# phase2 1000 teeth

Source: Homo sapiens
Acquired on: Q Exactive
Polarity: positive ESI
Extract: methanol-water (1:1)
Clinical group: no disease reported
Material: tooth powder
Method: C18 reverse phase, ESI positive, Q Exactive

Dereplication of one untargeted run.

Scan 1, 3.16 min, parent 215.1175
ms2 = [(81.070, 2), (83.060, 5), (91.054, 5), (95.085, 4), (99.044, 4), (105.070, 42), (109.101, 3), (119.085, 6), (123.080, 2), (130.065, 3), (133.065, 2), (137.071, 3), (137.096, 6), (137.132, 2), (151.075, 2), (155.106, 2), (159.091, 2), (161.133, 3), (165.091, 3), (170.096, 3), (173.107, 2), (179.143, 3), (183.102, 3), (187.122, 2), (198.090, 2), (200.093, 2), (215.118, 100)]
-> Ion C13H15N2O+, likely [M+H]+ of C13H14N2O; structure open.
Peak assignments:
- 215.118 precursor
- 198.090 C13H12NO+ (loss of NH3)
- 187.122 C12H15N2+ (loss of CO)
- 173.107 C11H13N2+ (loss of C2H2O)
- 170.096 C12H12N+ (loss of CH3NO)
- 159.091 C10H11N2+ (loss of C3H4O)
- 137.096 C9H13O+ (loss of C4H2N2)
- 137.071 C7H9N2O+ (loss of C6H6)
- 133.065 C9H9O+ (loss of C4H6N2)
- 130.065 C9H8N+ (loss of C4H7NO)
- 123.080 C8H11O+ (loss of C5H4N2)
- 119.085 C9H11+ (loss of C4H4N2O)
- 105.070 C8H9+
- 95.085 C7H11+
- 91.054 C7H7+
- 83.060 C4H7N2+
- 81.070 C6H9+

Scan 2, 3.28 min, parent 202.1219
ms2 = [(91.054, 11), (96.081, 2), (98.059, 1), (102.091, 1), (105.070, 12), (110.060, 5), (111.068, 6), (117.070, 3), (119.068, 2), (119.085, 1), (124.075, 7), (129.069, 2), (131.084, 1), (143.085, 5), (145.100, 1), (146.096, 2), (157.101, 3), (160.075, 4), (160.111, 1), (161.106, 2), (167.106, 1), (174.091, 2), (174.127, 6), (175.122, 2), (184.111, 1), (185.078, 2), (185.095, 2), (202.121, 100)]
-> Composition C13H16NO+; not identified further.
Peak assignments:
- 202.121 precursor
- 185.095 C13H13O+ (loss of NH3)
- 184.111 C13H14N+ (loss of H2O)
- 174.127 C12H16N+ (loss of CO)
- 174.091 C11H12NO+ (loss of C2H4)
- 160.111 C11H14N+ (loss of C2H2O)
- 160.075 C10H10NO+ (loss of C3H6)
- 157.101 C12H13+ (loss of CH3NO)
- 146.096 C10H12N+ (loss of C3H4O)
- 145.100 C11H13+ (loss of C2H3NO)
- 143.085 C11H11+ (loss of C2H5NO)
- 131.084 C10H11+ (loss of C3H5NO)
- 129.069 C10H9+ (loss of C3H7NO)
- 124.075 C7H10NO+ (loss of C6H6)
- 119.085 C9H11+ (loss of C4H5NO)
- 117.070 C9H9+ (loss of C4H7NO)
- 110.060 C6H8NO+ (loss of C7H8)
- 105.070 C8H9+ (loss of C5H7NO)
- 102.091 C5H12NO+
- 98.059 C5H8NO+
- 96.081 C6H10N+
- 91.054 C7H7+

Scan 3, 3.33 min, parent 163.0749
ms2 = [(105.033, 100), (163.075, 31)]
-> Composition C10H11O2+; not identified further. May be an in-source fragment.
Peak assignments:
- 163.075 precursor
- 105.033 C7H5O+ (loss of C3H6O)

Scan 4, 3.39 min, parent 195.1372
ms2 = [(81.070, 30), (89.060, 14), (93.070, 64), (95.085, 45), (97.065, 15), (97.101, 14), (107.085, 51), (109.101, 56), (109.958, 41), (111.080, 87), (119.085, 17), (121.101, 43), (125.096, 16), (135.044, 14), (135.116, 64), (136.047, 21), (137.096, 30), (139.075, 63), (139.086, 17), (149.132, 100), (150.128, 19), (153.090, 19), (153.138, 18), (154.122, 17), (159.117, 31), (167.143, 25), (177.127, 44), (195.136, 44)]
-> Composition C12H19O2+; not identified further.
Peak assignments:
- 195.136 precursor
- 177.127 C12H17O+ (loss of H2O)
- 167.143 C11H19O+ (loss of CO)
- 159.117 C12H15+ (loss of 2 H2O)
- 153.090 C9H13O2+ (loss of C3H6)
- 149.132 C11H17+ (loss of CH2O2)
- 139.075 C8H11O2+ (loss of C4H8)
- 137.096 C9H13O+ (loss of C3H6O)
- 135.116 C10H15+ (loss of C2H4O2)
- 125.096 C8H13O+ (loss of C4H6O)
- 121.101 C9H13+ (loss of C3H6O2)
- 119.085 C9H11+ (loss of C3H8O2)
- 111.080 C7H11O+ (loss of C5H8O)
- 109.101 C8H13+ (loss of C4H6O2)
- 107.085 C8H11+ (loss of C4H8O2)
- 97.101 C7H13+ (loss of C5H6O2)
- 97.065 C6H9O+ (loss of C6H10O)
- 95.085 C7H11+
- 93.070 C7H9+
- 81.070 C6H9+

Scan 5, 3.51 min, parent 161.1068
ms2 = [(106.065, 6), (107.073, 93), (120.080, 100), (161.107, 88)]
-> Composition C10H13N2+; not identified further. Class: Organonitrogen compounds.
Peak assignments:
- 161.107 precursor
- 120.080 C8H10N+ (loss of C2H3N)
- 107.073 C7H9N+•
- 106.065 C7H8N+ (loss of C3H5N)

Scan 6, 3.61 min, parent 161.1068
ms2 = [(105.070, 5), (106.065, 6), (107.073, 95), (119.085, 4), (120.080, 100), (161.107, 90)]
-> Composition C10H13N2+; not identified further.
Peak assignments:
- 161.107 precursor
- 120.080 C8H10N+ (loss of C2H3N)
- 119.085 C9H11+ (loss of CH2N2)
- 107.073 C7H9N+•
- 106.065 C7H8N+ (loss of C3H5N)
- 105.070 C8H9+ (loss of C2H4N2)

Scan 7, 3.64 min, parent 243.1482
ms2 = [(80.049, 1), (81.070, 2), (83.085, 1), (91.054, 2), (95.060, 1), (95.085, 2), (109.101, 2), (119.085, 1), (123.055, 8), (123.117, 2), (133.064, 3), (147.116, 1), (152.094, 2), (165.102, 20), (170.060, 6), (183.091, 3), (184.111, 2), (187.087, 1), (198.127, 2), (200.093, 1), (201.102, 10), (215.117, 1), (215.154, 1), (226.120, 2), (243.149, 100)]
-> Ion C15H19N2O+, likely [M+H]+ of C15H18N2O; structure open.
Peak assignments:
- 243.149 precursor
- 215.154 C14H19N2+ (loss of CO)
- 215.117 C13H15N2O+ (loss of C2H4)
- 201.102 C12H13N2O+ (loss of C3H6)
- 198.127 C14H16N+ (loss of CH3NO)
- 187.087 C11H11N2O+ (loss of C4H8)
- 184.111 C13H14N+ (loss of C2H5NO)
- 183.091 C12H11N2+ (loss of C3H8O)
- 170.060 C11H8NO+ (loss of C4H11N)
- 165.102 C9H13N2O+ (loss of C6H6)
- 147.116 C11H15+ (loss of C4H4N2O)
- 133.064 C9H9O+
- 123.117 C9H15+
- 123.055 C6H7N2O+
- 119.085 C9H11+
- 109.101 C8H13+
- 95.085 C7H11+
- 95.060 C5H7N2+
- 91.054 C7H7+
- 83.085 C6H11+
- 81.070 C6H9+
- 80.049 C5H6N+

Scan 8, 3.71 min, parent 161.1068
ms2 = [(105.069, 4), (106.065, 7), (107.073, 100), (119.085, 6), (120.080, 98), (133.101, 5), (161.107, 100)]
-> Composition C10H13N2+; not identified further. Class: Organonitrogen compounds.
Peak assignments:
- 161.107 precursor
- 120.080 C8H10N+ (loss of C2H3N)
- 119.085 C9H11+ (loss of CH2N2)
- 107.073 C7H9N+•
- 106.065 C7H8N+ (loss of C3H5N)
- 105.069 C8H9+ (loss of C2H4N2)
